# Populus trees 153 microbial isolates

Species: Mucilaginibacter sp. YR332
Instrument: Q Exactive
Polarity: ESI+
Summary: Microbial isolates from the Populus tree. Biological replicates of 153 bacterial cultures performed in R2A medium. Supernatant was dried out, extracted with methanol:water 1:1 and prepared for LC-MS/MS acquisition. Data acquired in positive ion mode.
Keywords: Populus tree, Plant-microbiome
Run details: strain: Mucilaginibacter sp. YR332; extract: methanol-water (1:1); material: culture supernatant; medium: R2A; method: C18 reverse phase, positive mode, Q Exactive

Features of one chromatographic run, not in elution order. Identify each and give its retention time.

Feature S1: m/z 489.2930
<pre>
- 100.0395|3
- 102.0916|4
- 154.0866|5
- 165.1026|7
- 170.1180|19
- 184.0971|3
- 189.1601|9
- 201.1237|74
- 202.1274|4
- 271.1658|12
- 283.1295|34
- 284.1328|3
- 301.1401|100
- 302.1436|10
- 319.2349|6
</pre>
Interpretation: C22H41N4O8+; most likely C22H40N4O8 as [M+H]+. No structure assigned. Class: Fatty Acyls. (p = 0.93). tR 3.02 min.
Peaks:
m/z 319.2349 C14H31N4O4+ (loss of C8H10O4)
m/z 301.1401 C13H21N2O6+ (loss of C9H20N2O2)
m/z 283.1295 C13H19N2O5+
m/z 271.1658 C13H23N2O4+
m/z 201.1237 C9H17N2O3+
m/z 189.1601 C9H21N2O2+
m/z 170.1180 C9H16NO2+
m/z 165.1026 C9H13N2O+
m/z 154.0866 C8H12NO2+
m/z 102.0916 C5H12NO+

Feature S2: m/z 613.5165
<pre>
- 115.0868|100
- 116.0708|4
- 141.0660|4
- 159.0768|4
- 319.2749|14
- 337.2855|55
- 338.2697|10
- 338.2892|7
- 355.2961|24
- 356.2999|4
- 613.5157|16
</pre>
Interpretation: C35H69N2O6+; most likely C35H68N2O6 as [M+H]+. No structure assigned. Class: Carboxylic acids and derivatives. (p = 0.97). tR 8.11 min.
Candidates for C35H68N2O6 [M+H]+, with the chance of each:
CC(C)CCCCCCCCCC(O)CC(=O)OC(CCCCCCCCCC(C)C)CC(=O)NC(CCCN)C(=O)O (in silico) (0.13)
other (0.87)
Peaks:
m/z 613.5157 C35H69N2O6+ precursor
m/z 355.2961 C20H39N2O3+
m/z 338.2697 C20H36NO3+
m/z 337.2855 C20H37N2O2+
m/z 319.2749 C20H35N2O+
m/z 115.0868 C5H11N2O+

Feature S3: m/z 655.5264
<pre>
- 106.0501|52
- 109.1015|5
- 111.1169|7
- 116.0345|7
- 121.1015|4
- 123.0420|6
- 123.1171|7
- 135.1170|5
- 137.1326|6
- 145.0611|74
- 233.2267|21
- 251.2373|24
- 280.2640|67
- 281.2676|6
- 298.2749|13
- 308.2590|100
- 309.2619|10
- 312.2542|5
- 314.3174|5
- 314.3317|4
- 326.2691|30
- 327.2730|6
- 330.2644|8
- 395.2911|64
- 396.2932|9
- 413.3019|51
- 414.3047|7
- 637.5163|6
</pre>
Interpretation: C37H71N2O7+; most likely C37H70N2O7 as [M+H]+. No structure assigned. Class: Carboxylic acids and derivatives. (p = 0.99). tR 9.70 min.
Candidates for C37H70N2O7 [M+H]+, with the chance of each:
CC(C)CCCCCCCCCCCC(=O)OC(CCCCCCCCCCCC(C)C)CC(=O)NCC(=O)NC(CO)C(=O)O (0.49)
NAGlySer 15:0/17:0, CCCCCCCCCCCCCCC(=O)OC(CCCCCCCC)CCCCCCCC(=O)NCC(=O)NC(CO)C(=O)O (0.05)
other (0.46)
Peaks:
m/z 637.5163 C37H69N2O6+ (loss of H2O)
m/z 413.3019 C22H41N2O5+
m/z 395.2911 C22H39N2O4+
m/z 330.2644 C18H36NO4+
m/z 326.2691 C19H36NO3+
m/z 312.2542 C18H34NO3+
m/z 308.2590 C19H34NO2+
m/z 298.2749 C18H36NO2+
m/z 280.2640 C18H34NO+
m/z 251.2373 C17H31O+
m/z 233.2267 C17H29+
m/z 145.0611 C5H9N2O3+
m/z 137.1326 C10H17+
m/z 135.1170 C10H15+
m/z 123.1171 C9H15+
m/z 116.0345 C4H6NO3+
m/z 111.1169 C8H15+
m/z 109.1015 C8H13+
m/z 106.0501 C3H8NO3+

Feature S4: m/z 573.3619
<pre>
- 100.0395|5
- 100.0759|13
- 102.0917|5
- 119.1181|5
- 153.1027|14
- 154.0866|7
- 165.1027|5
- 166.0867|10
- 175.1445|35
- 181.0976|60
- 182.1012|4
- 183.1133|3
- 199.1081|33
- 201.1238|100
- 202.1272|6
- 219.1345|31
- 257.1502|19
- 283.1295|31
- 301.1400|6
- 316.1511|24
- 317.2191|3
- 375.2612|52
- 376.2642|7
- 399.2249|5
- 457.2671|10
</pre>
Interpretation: C26H49N6O8+; most likely C26H48N6O8 as [M+H]+. No structure assigned. (p = 0.96). tR 3.01 min.
Peaks:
m/z 457.2671 C21H37N4O7+ (loss of C5H12N2O)
m/z 399.2249 C18H31N4O6+ (loss of C8H18N2O2)
m/z 375.2612 C17H35N4O5+ (loss of C9H14N2O3)
m/z 316.1511 C13H22N3O6+
m/z 201.1238 C9H17N2O3+
m/z 199.1081 C9H15N2O3+
m/z 181.0976 C9H13N2O2+
m/z 175.1445 C8H19N2O2+
m/z 166.0867 C9H12NO2+
m/z 165.1027 C9H13N2O+
m/z 154.0866 C8H12NO2+
m/z 153.1027 C8H13N2O+
m/z 119.1181 C5H15N2O+
m/z 102.0917 C5H12NO+
m/z 100.0759 C5H10NO+
m/z 100.0395 C4H6NO2+

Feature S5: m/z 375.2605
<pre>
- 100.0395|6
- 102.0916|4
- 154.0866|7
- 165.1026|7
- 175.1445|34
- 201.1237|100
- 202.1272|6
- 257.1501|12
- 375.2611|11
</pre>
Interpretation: C17H35N4O5+; most likely C17H34N4O5 as [M+H]+. No structure assigned. (p = 0.98). tR 3.07 min.
Candidates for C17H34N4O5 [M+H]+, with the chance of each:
CCC(=O)N(O)CCCCCNC(=O)CCC(=O)N(O)CCCCCN (in silico) (0.19)
other (0.81)
Peaks:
m/z 375.2611 C17H35N4O5+ precursor
m/z 257.1501 C12H21N2O4+ (loss of C5H14N2O)
m/z 201.1237 C9H17N2O3+ (loss of C8H18N2O2)
m/z 175.1445 C8H19N2O2+
m/z 165.1026 C9H13N2O+
m/z 154.0866 C8H12NO2+
m/z 102.0916 C5H12NO+
m/z 100.0395 C4H6NO2+

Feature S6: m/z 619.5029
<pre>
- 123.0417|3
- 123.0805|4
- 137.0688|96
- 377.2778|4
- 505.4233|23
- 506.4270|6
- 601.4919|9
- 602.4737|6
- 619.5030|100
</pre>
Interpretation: C35H68N2NaO5+; most likely C35H68N2O5 as [M+Na]+. No structure assigned. Class: Carboxylic acids and derivatives. (p = 0.95). tR 8.38 min.
Candidates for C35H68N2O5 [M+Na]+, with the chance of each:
CCCCCCCCCCCCCCC(=O)OC(CCCCCCC)CCCCCCC(=O)NC(CCCN)C(=O)O (0.17)
CCCCCCCCCCCCCCCC(=O)OC(CCCCCC)CCCCCCC(=O)NC(CCCN)C(=O)O (0.07)
other (0.76)
Peaks:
m/z 619.5030 C35H68N2NaO5+ precursor
m/z 602.4737 C35H65NNaO5+ (loss of NH3)
m/z 601.4919 C35H66N2NaO4+ (loss of H2O)
m/z 505.4233 C30H58NaO4+ (loss of C5H10N2O)
m/z 377.2778 C20H38N2NaO3+
m/z 137.0688 C5H10N2NaO+
m/z 123.0805 C8H11O+

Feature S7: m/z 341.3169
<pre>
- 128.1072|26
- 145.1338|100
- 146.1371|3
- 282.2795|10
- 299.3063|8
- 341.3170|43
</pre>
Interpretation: C20H41N2O2+; most likely C20H40N2O2 as [M+H]+. No structure assigned. Class: Carboximidic acids and derivatives. (p = 0.95). tR 7.23 min.
Candidates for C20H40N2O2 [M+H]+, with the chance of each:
CCCCCCCCCCCCC(=O)NCCCCCNC(C)=O (in silico) (0.12)
other (0.88)
Peaks:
m/z 341.3170 C20H41N2O2+ precursor
m/z 299.3063 C18H39N2O+ (loss of C2H2O)
m/z 282.2795 C18H36NO+ (loss of C2H5NO)
m/z 145.1338 C7H17N2O+ (loss of C13H24O)
m/z 128.1072 C7H14NO+

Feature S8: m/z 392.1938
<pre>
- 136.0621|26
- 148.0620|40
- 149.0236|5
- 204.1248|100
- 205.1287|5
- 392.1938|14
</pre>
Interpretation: C18H26N5O5+; most likely C18H25N5O5 as [M+H]+. No structure assigned. Class: Purine nucleosides. (p = 0.99). tR 3.86 min.
Peaks:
m/z 392.1938 C18H26N5O5+ precursor
m/z 204.1248 C10H14N5+ (loss of C8H12O5)
m/z 149.0236 C8H5O3+
m/z 148.0620 C6H6N5+
m/z 136.0621 C5H6N5+

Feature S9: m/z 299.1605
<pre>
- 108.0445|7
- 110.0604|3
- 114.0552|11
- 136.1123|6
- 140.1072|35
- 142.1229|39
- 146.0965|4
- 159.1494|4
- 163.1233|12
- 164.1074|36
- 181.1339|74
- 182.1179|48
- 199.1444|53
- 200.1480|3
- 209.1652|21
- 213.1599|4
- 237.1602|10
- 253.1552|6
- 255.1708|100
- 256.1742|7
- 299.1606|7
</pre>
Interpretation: The ion is C14H23N2O5+. (p = 0.97). tR 3.09 min.
Peaks:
m/z 299.1606 C14H23N2O5+ precursor
m/z 255.1708 C13H23N2O3+ (loss of CO2)
m/z 253.1552 C13H21N2O3+ (loss of CH2O2)
m/z 237.1602 C13H21N2O2+ (loss of CH2O3)
m/z 209.1652 C12H21N2O+ (loss of C2H2O4)
m/z 199.1444 C10H19N2O2+ (loss of C4H4O3)
m/z 182.1179 C10H16NO2+ (loss of C4H7NO3)
m/z 181.1339 C10H17N2O+ (loss of C4H6O4)
m/z 164.1074 C10H14NO+ (loss of C4H9NO4)
m/z 163.1233 C10H15N2+ (loss of C4H8O5)
m/z 142.1229 C8H16NO+ (loss of C6H7NO4)
m/z 140.1072 C8H14NO+ (loss of C6H9NO4)
m/z 136.1123 C9H14N+ (loss of C5H9NO5)
m/z 114.0552 C5H8NO2+ (loss of C9H15NO3)
m/z 108.0445 C6H6NO+ (loss of C8H17NO4)

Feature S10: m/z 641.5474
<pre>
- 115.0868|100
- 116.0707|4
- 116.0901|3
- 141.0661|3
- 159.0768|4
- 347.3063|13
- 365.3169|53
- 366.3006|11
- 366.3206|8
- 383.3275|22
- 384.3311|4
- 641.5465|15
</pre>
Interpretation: C37H73N2O6+; most likely C37H72N2O6 as [M+H]+. No structure assigned. Class: Carboxylic acids and derivatives. (p = 0.90). tR 8.34 min.
Candidates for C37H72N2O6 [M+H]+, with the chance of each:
CC(C)CCCCCCCCCCCC(CC(=O)NC(CCCN)C(=O)O)OC(=O)CC(O)CCCCCCCCCC(C)C (in silico) (0.12)
CC(C)CCCCCCCCCCCC(O)CC(=O)NC(CCCN)C(=O)OC(CCCCCCCCCC(C)C)CC(=O)O (in silico) (0.04)
other (0.84)
Peaks:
m/z 641.5465 C37H73N2O6+ precursor
m/z 383.3275 C22H43N2O3+
m/z 366.3006 C22H40NO3+
m/z 365.3169 C22H41N2O2+
m/z 347.3063 C22H39N2O+
m/z 116.0707 C5H10NO2+
m/z 115.0868 C5H11N2O+

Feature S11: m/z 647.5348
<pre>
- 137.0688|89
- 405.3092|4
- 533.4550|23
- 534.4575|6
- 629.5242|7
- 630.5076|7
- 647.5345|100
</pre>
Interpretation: C37H72N2NaO5+; most likely C37H72N2O5 as [M+Na]+. No structure assigned. Class: Carboxylic acids and derivatives. (p = 0.94). tR 10.73 min.
Candidates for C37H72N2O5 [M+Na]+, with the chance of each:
Ornithine-containing lipid, CC(C)CCCCCCCCCCCC(=O)OC(CCCCCCCCCCCC(C)C)CC(=O)NC(CCCN)C(=O)O (0.30)
NAOrn 15:0/17:0, CCCCCCCCCCCCCCC(=O)OC(CCCCCCCC)CCCCCCCC(=O)NC(CCCN)C(=O)O (0.04)
other (0.66)
Peaks:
m/z 647.5345 C37H72N2NaO5+ precursor
m/z 630.5076 C37H69NNaO5+ (loss of NH3)
m/z 629.5242 C37H70N2NaO4+ (loss of H2O)
m/z 405.3092 C22H42N2NaO3+
m/z 137.0688 C5H10N2NaO+
